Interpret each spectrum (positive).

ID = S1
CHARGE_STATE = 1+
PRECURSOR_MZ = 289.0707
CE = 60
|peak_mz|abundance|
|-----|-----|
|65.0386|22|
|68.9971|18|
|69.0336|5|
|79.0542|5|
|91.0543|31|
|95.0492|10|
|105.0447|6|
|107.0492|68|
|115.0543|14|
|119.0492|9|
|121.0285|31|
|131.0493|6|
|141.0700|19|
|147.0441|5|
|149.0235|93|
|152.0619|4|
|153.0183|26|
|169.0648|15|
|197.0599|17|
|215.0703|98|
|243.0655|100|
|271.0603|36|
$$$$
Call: [M+H]+ of C15H12O6. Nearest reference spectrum Dihydrokaempferol, O=C1c2c(O)cc(O)cc2OC(c2ccc(O)cc2)C1O; the fit is partial, so an isomer is as likely. Alternative with the same formula: Maesopsin (O=C1c2c(O)cc(O)cc2OC1(O)Cc1ccc(O)cc1). RT 4.3 min.

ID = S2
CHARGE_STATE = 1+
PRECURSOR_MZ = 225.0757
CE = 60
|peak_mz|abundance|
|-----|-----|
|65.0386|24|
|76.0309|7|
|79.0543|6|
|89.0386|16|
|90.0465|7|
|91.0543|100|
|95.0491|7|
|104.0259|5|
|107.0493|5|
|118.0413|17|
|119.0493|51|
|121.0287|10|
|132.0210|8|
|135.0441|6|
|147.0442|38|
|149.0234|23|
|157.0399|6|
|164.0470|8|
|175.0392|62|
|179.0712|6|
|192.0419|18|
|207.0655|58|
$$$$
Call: Characteristic ions: 91.0543 benzyl/tropylium. Neutral formula C11H12O5 ([M+H]+); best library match Sinapic acid, SMILES COc1cc(C=CC(=O)O)cc(OC)c1O. Compound class: Cinnamic acids and derivatives. RT 4.1 min.

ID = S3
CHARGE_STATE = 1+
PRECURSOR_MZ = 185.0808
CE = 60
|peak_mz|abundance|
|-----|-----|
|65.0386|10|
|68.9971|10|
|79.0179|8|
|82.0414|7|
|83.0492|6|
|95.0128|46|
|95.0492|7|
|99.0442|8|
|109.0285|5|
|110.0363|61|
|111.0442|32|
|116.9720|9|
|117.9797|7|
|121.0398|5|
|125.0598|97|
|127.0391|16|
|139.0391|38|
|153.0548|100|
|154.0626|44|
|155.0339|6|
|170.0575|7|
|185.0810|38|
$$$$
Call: Fragment formulas: 153.0548 C8H9O3+, 125.0598 C7H9O2+. C9H13O4+; most likely C9H12O4 as [M+H]+. No structure assigned. Likely class: Phenols. (p = 0.97). RT 4.0 min.
Chance of each structure for C9H12O4 [M+H]+: 3,4,5-Trimethoxyphenol, COc1cc(O)cc(OC)c1OC, p=0.37; 2,4,5-trimethoxyphenol, COc1cc(OC)c(OC)cc1O, p=0.06; 2,3,5-trimethoxyphenol, COc1cc(O)c(OC)c(OC)c1, p=0.06; other, p=0.51

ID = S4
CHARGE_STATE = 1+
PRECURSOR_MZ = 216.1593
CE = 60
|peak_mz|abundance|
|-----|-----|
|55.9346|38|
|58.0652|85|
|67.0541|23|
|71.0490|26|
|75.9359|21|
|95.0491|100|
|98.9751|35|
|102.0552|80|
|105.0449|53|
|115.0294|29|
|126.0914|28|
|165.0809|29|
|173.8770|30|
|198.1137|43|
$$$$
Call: Fragments: 126.0914 C7H12NO+, 102.0552 C4H8NO2+, 95.0491 C6H7O+, 58.0652 C3H8N+. Ion formula C11H22NO3+; adduct and structure open. (p = 0.90). RT 4.4 min.

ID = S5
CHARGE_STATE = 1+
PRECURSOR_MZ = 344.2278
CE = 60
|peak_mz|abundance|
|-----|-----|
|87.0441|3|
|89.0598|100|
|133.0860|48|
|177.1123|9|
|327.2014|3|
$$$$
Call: Fragment formulas: 177.1123 C8H17O4+, 133.0860 C6H13O3+, 89.0598 C4H9O2+. C14H30O8, seen as [M+NH4]+; assigned to heptaethylene glycol, OCCOCCOCCOCCOCCOCCOCCO. Likely class: Organooxygen compounds. (p = 0.96). RT 4.4 min.
Chance of each structure for C14H30O8 [M+NH4]+: heptaethylene glycol, OCCOCCOCCOCCOCCOCCOCCO, p=0.96; other, p=0.04

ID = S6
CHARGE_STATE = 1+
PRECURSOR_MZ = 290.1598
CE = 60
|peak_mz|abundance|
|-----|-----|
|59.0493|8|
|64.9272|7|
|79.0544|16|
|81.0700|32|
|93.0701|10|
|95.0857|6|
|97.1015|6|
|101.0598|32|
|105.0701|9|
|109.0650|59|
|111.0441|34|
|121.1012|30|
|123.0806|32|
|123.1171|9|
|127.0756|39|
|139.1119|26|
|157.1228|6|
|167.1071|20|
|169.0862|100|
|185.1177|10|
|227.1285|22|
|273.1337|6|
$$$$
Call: Peaks explained: 169.0862 C9H13O3+, 127.0756 C7H11O2+, 123.0806 C8H11O+, 111.0441 C6H7O2+, 109.0650 C7H9O+, 101.0598 C5H9O2+. Ion formula C13H24NO6+; adduct and structure open. (p = 0.99). RT 4.4 min.

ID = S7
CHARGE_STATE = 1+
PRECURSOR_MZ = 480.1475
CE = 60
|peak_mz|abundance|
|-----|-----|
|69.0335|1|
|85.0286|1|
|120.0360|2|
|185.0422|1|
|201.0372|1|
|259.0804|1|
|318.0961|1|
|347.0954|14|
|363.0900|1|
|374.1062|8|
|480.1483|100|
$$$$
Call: Fragment formulas: 374.1062 C13H21NNaO10+, 363.0900 C12H20NaO11+, 347.0954 C12H20NaO10+, 318.0961 C14H17NNaO6+, 201.0372 C6H10NaO6+, 85.0286 C4H5O2+. amygdalin, N#CC(OC1OC(COC2OC(CO)C(O)C(O)C2O)C(O)C(O)C1O)c1ccccc1 or a close isomer (C20H27NO11, [M+Na]+). Likely class: Organooxygen compounds. (p = 0.96). RT 4.0 min.
Chance of each structure for C20H27NO11 [M+Na]+: amygdalin, N#CC(OC1OC(COC2OC(CO)C(O)C(O)C2O)C(O)C(O)C1O)c1ccccc1, p=0.38; Eucalyptosin A, N#CC(OC1OC(CO)C(O)C(O)C1OC1OC(CO)C(O)C(O)C1O)c1ccccc1, p=0.10; N#CC(OC1OC(CO)C(OC2OC(CO)C(O)C(O)C2O)C(O)C1O)c1ccccc1, p=0.04; other, p=0.48

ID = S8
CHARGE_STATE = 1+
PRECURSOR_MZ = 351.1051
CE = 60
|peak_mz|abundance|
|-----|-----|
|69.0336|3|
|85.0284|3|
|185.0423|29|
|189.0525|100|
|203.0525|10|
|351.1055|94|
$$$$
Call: Assigned ions: 203.0525 C6H12NaO6+, 189.0525 C9H10NaO3+, 185.0423 C6H10NaO5+. C15H20NaO8+; most likely C15H20O8 as [M+Na]+. No structure assigned. (p = 0.99). RT 4.5 min.

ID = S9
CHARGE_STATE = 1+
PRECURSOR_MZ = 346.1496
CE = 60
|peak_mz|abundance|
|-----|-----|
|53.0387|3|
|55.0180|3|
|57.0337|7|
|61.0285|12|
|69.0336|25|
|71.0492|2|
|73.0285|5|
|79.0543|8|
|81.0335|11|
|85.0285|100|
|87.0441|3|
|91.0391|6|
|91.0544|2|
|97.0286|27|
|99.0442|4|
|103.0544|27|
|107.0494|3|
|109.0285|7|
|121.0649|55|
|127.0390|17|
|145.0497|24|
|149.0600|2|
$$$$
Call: Fragment formulas: 121.0649 C8H9O+, 97.0286 C5H5O2+, 85.0285 C4H5O2+. C15H24NO8+; most likely C15H20O8 as [M+NH4]+. No structure assigned. (p = 1.00). RT 4.5 min.
Chance of each structure for C15H20O8 [M+NH4]+: 3-phenyllactyl-glucose, O=C(OC1OC(CO)C(O)C(O)C1O)C(O)Cc1ccccc1, p=0.14; O=C(O)C(Cc1ccccc1)OC1OC(CO)C(O)C(O)C1O (in silico), p=0.06; O=C(O)C(COC1OC(CO)C(O)C(O)C1O)c1ccccc1, p=0.03; other, p=0.77

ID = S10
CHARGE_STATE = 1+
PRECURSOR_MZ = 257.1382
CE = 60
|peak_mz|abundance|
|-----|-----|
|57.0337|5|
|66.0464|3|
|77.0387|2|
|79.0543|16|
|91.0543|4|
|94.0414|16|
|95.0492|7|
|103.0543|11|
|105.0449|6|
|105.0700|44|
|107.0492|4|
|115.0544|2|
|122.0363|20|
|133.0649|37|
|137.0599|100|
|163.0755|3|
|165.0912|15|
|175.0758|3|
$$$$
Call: Peaks explained: 137.0599 C8H9O2+, 133.0649 C9H9O+, 105.0700 C8H9+, 79.0543 C6H7+. C13H21O5+; most likely C13H20O5 as [M+H]+. No structure assigned. (p = 1.00). RT 4.4 min.
Chance of each structure for C13H20O5 [M+H]+: 2-[4-(3-Hydroxypropyl)-2-methoxyphenoxy]-1,3-propanediol, COc1cc(CCCO)ccc1OC(CO)CO, p=0.50; other, p=0.50

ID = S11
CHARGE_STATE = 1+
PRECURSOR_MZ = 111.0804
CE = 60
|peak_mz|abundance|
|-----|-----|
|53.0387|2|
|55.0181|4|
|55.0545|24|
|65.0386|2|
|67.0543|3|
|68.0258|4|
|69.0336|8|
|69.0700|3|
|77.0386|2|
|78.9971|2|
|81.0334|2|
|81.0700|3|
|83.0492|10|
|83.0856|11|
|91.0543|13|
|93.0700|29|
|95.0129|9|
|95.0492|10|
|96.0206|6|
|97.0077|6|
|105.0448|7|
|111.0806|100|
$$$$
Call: Assigned ions: 93.0700 C7H9+, 83.0856 C6H11+, 55.0545 C4H7+. Ion formula C7H11O+; adduct and structure open. (p = 0.97). RT 4.3 min.

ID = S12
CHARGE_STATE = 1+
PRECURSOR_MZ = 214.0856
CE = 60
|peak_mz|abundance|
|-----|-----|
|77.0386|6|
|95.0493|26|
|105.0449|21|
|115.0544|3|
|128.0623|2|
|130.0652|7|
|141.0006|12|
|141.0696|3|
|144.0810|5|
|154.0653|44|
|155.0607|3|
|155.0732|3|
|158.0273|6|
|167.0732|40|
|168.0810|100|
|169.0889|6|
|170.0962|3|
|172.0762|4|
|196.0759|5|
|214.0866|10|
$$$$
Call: Assigned ions: 168.0810 C12H10N+, 154.0653 C11H8N+, 144.0810 C10H10N+, 130.0652 C9H8N+, 95.0493 C6H7O+, 77.0386 C6H5+. Ion formula C13H12NO2+; adduct and structure open. (p = 1.00). RT 4.1 min.

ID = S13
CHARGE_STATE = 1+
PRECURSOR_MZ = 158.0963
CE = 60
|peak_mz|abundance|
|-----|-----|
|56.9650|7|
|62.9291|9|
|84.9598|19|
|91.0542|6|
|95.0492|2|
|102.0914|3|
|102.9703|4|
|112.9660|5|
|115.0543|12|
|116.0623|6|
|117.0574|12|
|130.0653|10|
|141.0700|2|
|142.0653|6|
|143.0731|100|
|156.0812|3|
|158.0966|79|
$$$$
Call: Ion formula C11H12N+; adduct and structure open. Possibly formed in the source. (p = 0.98). RT 4.0 min.

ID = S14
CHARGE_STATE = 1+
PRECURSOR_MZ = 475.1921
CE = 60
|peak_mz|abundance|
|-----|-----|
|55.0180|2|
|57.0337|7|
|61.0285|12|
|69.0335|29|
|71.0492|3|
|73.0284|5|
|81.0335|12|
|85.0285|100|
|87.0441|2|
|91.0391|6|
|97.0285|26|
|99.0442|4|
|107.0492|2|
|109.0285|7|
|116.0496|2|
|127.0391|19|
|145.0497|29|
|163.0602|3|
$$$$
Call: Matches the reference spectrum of amygdalin. Formula C20H27NO11, ion [M+NH4]+, structure OC1C(CO)OC(OCC2OC(OC(C#N)c3ccccc3)C(O)C(O)C2O)C(O)C1O. Regioisomers cannot be ruled out by MS2. Class: Organooxygen compounds. RT 4.0 min.

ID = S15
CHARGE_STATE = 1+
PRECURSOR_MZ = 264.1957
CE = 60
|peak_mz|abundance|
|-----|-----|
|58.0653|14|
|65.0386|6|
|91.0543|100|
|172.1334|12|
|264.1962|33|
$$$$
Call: Main product ions: 172.1334 C9H18NO2+, 91.0543 C7H7+, 65.0386 C5H5+, 58.0653 C3H8N+. C16H26NO2+; most likely C16H26NO2 as [M]+. No structure assigned. Likely class: Benzene and substituted derivatives. (p = 0.91). RT 4.5 min.
Chance of each structure for C16H26NO2 [M]+: C[N+](C)(CCCCCCC(=O)O)Cc1ccccc1 (in silico), p=0.18; other, p=0.82

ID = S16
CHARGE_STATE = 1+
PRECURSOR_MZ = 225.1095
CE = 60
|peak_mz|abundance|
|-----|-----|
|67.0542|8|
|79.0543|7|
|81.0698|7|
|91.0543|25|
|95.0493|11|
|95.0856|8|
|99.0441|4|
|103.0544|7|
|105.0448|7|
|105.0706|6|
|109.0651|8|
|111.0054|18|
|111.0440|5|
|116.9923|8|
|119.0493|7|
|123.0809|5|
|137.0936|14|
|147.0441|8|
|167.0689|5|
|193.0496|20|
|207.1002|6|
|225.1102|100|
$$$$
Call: Peaks explained: 111.0054 C3H4NaO3+, 91.0543 C7H7+. C10H18NaO4+; most likely C10H18O4 as [M+Na]+. No structure assigned. (p = 0.93). RT 4.3 min.

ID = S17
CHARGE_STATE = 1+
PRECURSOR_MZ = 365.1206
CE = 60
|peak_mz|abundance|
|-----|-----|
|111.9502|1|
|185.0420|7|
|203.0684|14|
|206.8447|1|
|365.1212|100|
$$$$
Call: Peaks explained: 203.0684 C10H12NaO3+, 185.0420 C6H10NaO5+. Ion formula C16H22NaO8+; adduct and structure open. (p = 0.96). RT 4.3 min.
Chance of each structure for C16H22O8 [M+Na]+: Myzodendrone, CC(=O)CCc1ccc(O)c(OC2OC(CO)C(O)C(O)C2O)c1, p=0.10; COC(=O)CCc1ccc(OC2OC(CO)C(O)C(O)C2O)cc1, p=0.05; other, p=0.85

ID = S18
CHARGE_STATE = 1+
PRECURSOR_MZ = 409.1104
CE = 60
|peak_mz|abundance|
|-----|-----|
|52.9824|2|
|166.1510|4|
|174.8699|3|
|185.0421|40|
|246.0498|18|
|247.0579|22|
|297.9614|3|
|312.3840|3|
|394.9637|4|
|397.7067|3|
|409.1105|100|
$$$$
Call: Assigned ions: 247.0579 C11H12NaO5+, 185.0421 C6H10NaO5+. C17H22NaO10+; most likely C17H22O10 as [M+Na]+. No structure assigned. Likely class: Organooxygen compounds. (p = 0.95). RT 4.1 min.
Chance of each structure for C17H22O10 [M+Na]+: Sinapic acid O-glucoside, COc1cc(C=CC(=O)O)cc(OC)c1OC1OC(CO)C(O)C(O)C1O, p=0.48; Sinapoylhexoside, COc1cc(C=CC(=O)OC2OC(CO)C(O)C(O)C2O)cc(OC)c1O, p=0.03; other, p=0.49

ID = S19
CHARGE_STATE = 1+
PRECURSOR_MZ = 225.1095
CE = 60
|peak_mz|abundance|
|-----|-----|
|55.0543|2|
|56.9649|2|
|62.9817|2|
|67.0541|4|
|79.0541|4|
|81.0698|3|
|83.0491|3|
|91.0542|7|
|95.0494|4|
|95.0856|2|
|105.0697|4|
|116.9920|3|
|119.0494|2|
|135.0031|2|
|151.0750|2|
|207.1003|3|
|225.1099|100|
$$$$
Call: Assigned ions: 91.0542 C7H7+, 79.0541 C6H7+. C10H18NaO4+; most likely C10H18O4 as [M+Na]+. No structure assigned. (p = 0.92). RT 3.9 min.
Chance of each structure for C10H18O4 [M+Na]+: Sebacic acid, O=C(O)CCCCCCCCC(=O)O, p=0.25; other, p=0.75

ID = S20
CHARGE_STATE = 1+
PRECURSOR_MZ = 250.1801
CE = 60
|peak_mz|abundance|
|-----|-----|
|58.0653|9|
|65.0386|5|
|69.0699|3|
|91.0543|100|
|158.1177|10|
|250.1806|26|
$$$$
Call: Peaks explained: 158.1177 C8H16NO2+, 91.0543 C7H7+, 65.0386 C5H5+, 58.0653 C3H8N+. C15H24NO2+; most likely C15H24NO2 as [M]+. No structure assigned. Likely class: Benzene and substituted derivatives. (p = 0.91). RT 3.9 min.
Chance of each structure for C15H24NO2 [M]+: C[N+](C)(CCCCCC(=O)O)Cc1ccccc1 (in silico), p=0.23; other, p=0.77

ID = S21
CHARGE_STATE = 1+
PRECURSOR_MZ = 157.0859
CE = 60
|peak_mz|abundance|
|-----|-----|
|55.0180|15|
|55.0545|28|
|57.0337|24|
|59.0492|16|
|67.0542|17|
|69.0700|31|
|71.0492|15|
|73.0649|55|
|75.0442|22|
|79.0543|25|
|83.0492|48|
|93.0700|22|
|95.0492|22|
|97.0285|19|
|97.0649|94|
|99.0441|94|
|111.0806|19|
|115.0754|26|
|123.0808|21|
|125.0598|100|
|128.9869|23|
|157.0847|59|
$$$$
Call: Main product ions: 125.0598 C7H9O2+, 99.0441 C5H7O2+, 97.0649 C6H9O+, 73.0649 C4H9O+. Ion formula C8H13O3+; adduct and structure open. (p = 1.00). RT 3.9 min.

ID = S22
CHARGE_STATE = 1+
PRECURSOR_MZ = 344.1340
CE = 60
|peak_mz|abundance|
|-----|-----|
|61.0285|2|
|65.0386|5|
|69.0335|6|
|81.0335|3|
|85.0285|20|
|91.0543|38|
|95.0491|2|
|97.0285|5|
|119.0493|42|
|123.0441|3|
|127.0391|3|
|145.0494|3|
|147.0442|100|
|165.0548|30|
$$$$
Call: Fragment formulas: 165.0548 C9H9O3+, 147.0442 C9H7O2+, 119.0493 C8H7O+, 91.0543 C7H7+. C15H22NO8+; most likely C15H18O8 as [M+NH4]+. No structure assigned. Likely class: Organooxygen compounds. (p = 0.99). RT 4.0 min.

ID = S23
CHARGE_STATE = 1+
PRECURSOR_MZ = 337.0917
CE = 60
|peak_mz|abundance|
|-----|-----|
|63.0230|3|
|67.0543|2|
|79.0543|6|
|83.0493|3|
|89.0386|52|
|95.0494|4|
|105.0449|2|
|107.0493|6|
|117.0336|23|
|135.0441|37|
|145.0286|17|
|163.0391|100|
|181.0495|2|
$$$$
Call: Fragment formulas: 163.0391 C9H7O3+, 89.0386 C7H5+. Ion formula C16H17O8+; adduct and structure open. Likely class: Cinnamic acids and derivatives. (p = 1.00). RT 4.4 min.

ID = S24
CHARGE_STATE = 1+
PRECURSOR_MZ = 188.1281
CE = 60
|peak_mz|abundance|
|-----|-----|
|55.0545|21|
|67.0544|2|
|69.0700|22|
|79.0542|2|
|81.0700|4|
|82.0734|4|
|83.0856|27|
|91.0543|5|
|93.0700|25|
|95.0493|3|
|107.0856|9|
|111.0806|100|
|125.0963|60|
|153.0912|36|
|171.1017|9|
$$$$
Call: Fragments: 125.0963 C8H13O+, 111.0806 C7H11O+. Ion formula C9H18NO3+; adduct and structure open. Likely class: Lactones. (p = 1.00). RT 4.2 min.

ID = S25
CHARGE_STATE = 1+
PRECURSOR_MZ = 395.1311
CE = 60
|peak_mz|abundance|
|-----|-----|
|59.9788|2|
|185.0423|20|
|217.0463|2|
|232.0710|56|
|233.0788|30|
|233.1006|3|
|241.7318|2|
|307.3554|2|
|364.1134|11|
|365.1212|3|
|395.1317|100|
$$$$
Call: Fragments: 365.1212 C16H22NaO8+, 233.0788 C11H14NaO4+, 185.0423 C6H10NaO5+. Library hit: Syringin; C17H24O9; [M+Na]+; COc1cc(C=CCO)cc(OC)c1OC1OC(CO)C(O)C(O)C1O. A positional isomer or stereoisomer could give the same spectrum. Belongs to Organooxygen compounds. RT 4.1 min.

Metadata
Source: Cormus domestica
Acquired on: Thermo Q Exactive Orbitrap
Preparation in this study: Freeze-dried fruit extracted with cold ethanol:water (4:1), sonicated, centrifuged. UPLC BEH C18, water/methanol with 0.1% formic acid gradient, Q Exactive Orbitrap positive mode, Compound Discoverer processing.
This injection: extract: ethanol:water 4:1; method: positive mode, data-dependent top5 MS2; material: fruit; time: T2 (ripening stage 2); chromatography: Reversed phase; ACQUITY UPLC BEH C18 (100 x 2.1mm,1.7um)
Title: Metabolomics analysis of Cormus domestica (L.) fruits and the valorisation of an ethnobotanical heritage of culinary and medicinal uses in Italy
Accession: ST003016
